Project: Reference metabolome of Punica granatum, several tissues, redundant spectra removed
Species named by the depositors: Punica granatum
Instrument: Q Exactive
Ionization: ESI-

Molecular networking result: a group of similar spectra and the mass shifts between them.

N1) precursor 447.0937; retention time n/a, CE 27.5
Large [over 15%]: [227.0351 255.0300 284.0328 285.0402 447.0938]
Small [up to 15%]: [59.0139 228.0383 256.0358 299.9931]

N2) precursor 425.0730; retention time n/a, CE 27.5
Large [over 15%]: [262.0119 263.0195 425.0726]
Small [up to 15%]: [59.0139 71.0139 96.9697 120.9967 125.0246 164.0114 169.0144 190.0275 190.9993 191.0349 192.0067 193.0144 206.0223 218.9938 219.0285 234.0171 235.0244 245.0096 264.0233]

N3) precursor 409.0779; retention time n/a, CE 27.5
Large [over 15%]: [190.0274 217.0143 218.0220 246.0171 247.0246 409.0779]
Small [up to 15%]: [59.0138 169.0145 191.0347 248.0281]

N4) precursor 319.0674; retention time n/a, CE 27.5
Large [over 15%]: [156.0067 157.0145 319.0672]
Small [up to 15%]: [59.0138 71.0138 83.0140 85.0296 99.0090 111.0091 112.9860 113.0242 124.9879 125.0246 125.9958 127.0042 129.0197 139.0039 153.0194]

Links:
N3 to N1: +38.0158, +C3H2
N3 to N2: +15.9951, +O
N4 to N3: +90.0105, +C6H2O

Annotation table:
N1: [M-H]-, C21H20O11, O=c1c(OC2OC(CO)C(O)C(O)C2O)c(-c2ccc(O)cc2)oc2cc(O)cc(O)c12, Kaempferol-3-O-glucoside [level 2] Stereochemistry is not determined. Belongs to Flavonoids.
N3: C18H17O11-; most likely C18H18O11 as [M-H]-. No structure assigned. Confidence 1.00.
N2: C18H17O12-; most likely C18H18O12 as [M-H]-. No structure assigned. Confidence 0.99.
N4: C12H15O10-; most likely C12H16O10 as [M-H]-. No structure assigned. Confidence 0.98.
